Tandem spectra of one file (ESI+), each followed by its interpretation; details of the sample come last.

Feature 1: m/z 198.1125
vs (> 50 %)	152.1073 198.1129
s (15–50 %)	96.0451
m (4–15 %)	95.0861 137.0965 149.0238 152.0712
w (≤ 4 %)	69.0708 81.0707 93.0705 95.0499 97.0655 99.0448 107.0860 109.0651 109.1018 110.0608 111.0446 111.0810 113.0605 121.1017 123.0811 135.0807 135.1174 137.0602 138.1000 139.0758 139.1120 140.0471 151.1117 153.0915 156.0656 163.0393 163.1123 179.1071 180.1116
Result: Likely formula C10H15NO3 ([M+H]+, ion C10H16NO3+). Retention time: 11.2 min.
Peaks: 69.0708: C5H9+ | 81.0707: C6H9+ | 93.0705: C7H9+ | 95.0861: C7H11+ | 96.0451: C5H6NO+ | 107.0860: C8H11+ | 109.1018: C8H13+ | 110.0608: C6H8NO+ | 121.1017: C9H13+ | 123.0811: C8H11O+ | 137.0965: C9H13O+ | 139.0758: C8H11O2+ | 139.1120: C9H15O+ | 152.0712: C8H10NO2+ | 152.1073: C9H14NO+ | 156.0656: C7H10NO3+ | 198.1129: precursor

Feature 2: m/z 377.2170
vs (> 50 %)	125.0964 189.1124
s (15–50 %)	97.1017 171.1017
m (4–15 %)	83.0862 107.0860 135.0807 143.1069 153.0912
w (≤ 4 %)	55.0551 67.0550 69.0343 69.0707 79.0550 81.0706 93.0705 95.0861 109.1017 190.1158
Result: Composition C18H33O8+; not identified further. Class: Fatty Acyls. Retention time: 11.2 min.
Peaks: 83.0862: C6H11+ | 97.1017: C7H13+ | 107.0860: C8H11+ | 125.0964: C8H13O+ | 135.0807: C9H11O+ | 143.1069: C8H15O2+ | 153.0912: C9H13O2+ | 171.1017: C9H15O3+ | 189.1124: C9H17O4+

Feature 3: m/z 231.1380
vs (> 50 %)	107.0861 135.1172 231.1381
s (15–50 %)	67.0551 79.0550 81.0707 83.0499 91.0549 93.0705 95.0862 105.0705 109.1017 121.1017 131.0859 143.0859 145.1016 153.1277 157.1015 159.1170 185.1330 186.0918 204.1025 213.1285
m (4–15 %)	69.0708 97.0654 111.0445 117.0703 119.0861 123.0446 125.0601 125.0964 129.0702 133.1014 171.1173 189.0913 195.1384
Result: Composition C15H19O2+; not identified further. Retention time: 11.2 min.
Peaks: 67.0551: C5H7+ | 69.0708: C5H9+ | 79.0550: C6H7+ | 81.0707: C6H9+ | 83.0499: C5H7O+ | 91.0549: C7H7+ | 93.0705: C7H9+ | 95.0862: C7H11+ | 97.0654: C6H9O+ | 105.0705: C8H9+ | 107.0861: C8H11+ | 109.1017: C8H13+ | 111.0445: C6H7O2+ | 117.0703: C9H9+ | 119.0861: C9H11+ | 121.1017: C9H13+ | 123.0446: C7H7O2+ | 125.0601: C7H9O2+ | 125.0964: C8H13O+ | 129.0702: C10H9+ | 131.0859: C10H11+ | 133.1014: C10H13+ | 135.1172: C10H15+ | 143.0859: C11H11+ | 145.1016: C11H13+ | 157.1015: C12H13+ | 159.1170: C12H15+ | 171.1173: C13H15+ | 185.1330: C14H17+ | 189.0913: C12H13O2+ | 213.1285: C15H17O+ | 231.1381: precursor

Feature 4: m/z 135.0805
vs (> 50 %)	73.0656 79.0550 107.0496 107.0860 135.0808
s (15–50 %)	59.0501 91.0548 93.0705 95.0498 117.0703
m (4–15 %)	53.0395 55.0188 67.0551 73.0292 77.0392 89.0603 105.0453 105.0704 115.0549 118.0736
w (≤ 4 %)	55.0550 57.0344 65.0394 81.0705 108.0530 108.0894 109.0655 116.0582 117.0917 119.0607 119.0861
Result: Composition C9H11O+; not identified further. Retention time: 11.2 min.
Peaks: 53.0395: C4H5+ | 55.0188: C3H3O+ | 59.0501: C3H7O+ | 67.0551: C5H7+ | 77.0392: C6H5+ | 79.0550: C6H7+ | 91.0548: C7H7+ | 93.0705: C7H9+ | 95.0498: C6H7O+ | 105.0704: C8H9+ | 107.0496: C7H7O+ | 107.0860: C8H11+ | 117.0703: C9H9+ | 135.0808: precursor

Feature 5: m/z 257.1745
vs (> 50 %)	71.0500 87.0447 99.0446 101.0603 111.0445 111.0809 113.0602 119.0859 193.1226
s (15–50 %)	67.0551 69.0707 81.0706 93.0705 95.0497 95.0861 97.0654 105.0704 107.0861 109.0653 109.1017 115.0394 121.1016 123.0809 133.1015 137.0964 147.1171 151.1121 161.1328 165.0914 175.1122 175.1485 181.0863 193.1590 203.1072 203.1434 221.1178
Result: Composition C14H25O4+; not identified further. This ion alone may not settle the call. Retention time: 11.2 min.
Peaks: 67.0551: C5H7+ | 69.0707: C5H9+ | 71.0500: C4H7O+ | 81.0706: C6H9+ | 87.0447: C4H7O2+ | 93.0705: C7H9+ | 95.0497: C6H7O+ | 95.0861: C7H11+ | 97.0654: C6H9O+ | 99.0446: C5H7O2+ | 101.0603: C5H9O2+ | 105.0704: C8H9+ | 107.0861: C8H11+ | 109.0653: C7H9O+ | 109.1017: C8H13+ | 111.0445: C6H7O2+ | 111.0809: C7H11O+ | 113.0602: C6H9O2+ | 115.0394: C5H7O3+ | 119.0859: C9H11+ | 121.1016: C9H13+ | 123.0809: C8H11O+ | 133.1015: C10H13+ | 137.0964: C9H13O+ | 147.1171: C11H15+ | 151.1121: C10H15O+ | 161.1328: C12H17+ | 175.1122: C12H15O+ | 175.1485: C13H19+ | 193.1226: C12H17O2+ | 193.1590: C13H21O+ | 203.1434: C14H19O+

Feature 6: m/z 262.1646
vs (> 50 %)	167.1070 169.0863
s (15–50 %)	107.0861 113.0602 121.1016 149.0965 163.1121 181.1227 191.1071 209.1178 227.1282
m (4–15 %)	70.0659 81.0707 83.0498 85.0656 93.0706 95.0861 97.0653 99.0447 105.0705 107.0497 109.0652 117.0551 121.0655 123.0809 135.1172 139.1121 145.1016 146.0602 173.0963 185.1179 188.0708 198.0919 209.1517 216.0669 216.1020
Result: Likely formula C12H20O5 ([M+NH4]+, ion C12H24NO5+). Retention time: 11.3 min.
Peaks: 81.0707: C6H9+ | 83.0498: C5H7O+ | 85.0656: C5H9O+ | 93.0706: C7H9+ | 95.0861: C7H11+ | 97.0653: C6H9O+ | 99.0447: C5H7O2+ | 105.0705: C8H9+ | 107.0497: C7H7O+ | 107.0861: C8H11+ | 109.0652: C7H9O+ | 113.0602: C6H9O2+ | 117.0551: C5H9O3+ | 121.0655: C8H9O+ | 121.1016: C9H13+ | 123.0809: C8H11O+ | 135.1172: C10H15+ | 139.1121: C9H15O+ | 145.1016: C11H13+ | 149.0965: C10H13O+ | 163.1121: C11H15O+ | 167.1070: C10H15O2+ | 169.0863: C9H13O3+ | 173.0963: C12H13O+ | 181.1227: C11H17O2+ | 185.1179: C10H17O3+ | 191.1071: C12H15O2+ | 209.1178: C12H17O3+ | 227.1282: C12H19O4+

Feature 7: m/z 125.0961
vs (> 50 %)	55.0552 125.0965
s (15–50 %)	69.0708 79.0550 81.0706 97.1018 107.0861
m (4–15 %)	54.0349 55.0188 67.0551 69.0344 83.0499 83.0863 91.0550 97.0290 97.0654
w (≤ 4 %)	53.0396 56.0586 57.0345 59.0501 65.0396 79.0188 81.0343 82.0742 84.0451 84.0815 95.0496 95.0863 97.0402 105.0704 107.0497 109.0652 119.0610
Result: Composition C8H13O+; not identified further. Retention time: 11.3 min.
Peaks: 55.0188: C3H3O+ | 55.0552: C4H7+ | 57.0345: C3H5O+ | 67.0551: C5H7+ | 69.0344: C4H5O+ | 69.0708: C5H9+ | 79.0550: C6H7+ | 81.0706: C6H9+ | 83.0499: C5H7O+ | 83.0863: C6H11+ | 91.0550: C7H7+ | 97.0654: C6H9O+ | 97.1018: C7H13+ | 107.0861: C8H11+ | 125.0965: precursor

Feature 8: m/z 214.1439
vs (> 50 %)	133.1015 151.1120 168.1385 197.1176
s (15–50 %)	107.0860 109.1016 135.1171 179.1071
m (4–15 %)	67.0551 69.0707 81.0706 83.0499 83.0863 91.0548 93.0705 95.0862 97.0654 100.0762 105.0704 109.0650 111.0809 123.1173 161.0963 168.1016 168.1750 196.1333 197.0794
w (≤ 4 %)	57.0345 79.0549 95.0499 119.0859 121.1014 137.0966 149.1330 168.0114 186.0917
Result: Composition C11H20NO3+; not identified further. Retention time: 11.3 min.
Peaks: 67.0551: C5H7+ | 69.0707: C5H9+ | 81.0706: C6H9+ | 83.0499: C5H7O+ | 83.0863: C6H11+ | 91.0548: C7H7+ | 93.0705: C7H9+ | 95.0862: C7H11+ | 97.0654: C6H9O+ | 100.0762: C5H10NO+ | 105.0704: C8H9+ | 107.0860: C8H11+ | 109.0650: C7H9O+ | 109.1016: C8H13+ | 111.0809: C7H11O+ | 123.1173: C9H15+ | 133.1015: C10H13+ | 135.1171: C10H15+ | 151.1120: C10H15O+ | 161.0963: C11H13O+ | 168.1385: C10H18NO+ | 179.1071: C11H15O2+ | 196.1333: C11H18NO2+ | 197.1176: C11H17O3+

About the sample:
Organism or sample type: Mus musculus
Acquired on: Q-Exactive
Study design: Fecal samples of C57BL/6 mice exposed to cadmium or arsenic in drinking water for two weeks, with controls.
This injection: material: feces; time: 2 weeks exposure; method: nanoLC Q-Exactive positive DDA; strain: C57BL/6; medium: drinking water
Data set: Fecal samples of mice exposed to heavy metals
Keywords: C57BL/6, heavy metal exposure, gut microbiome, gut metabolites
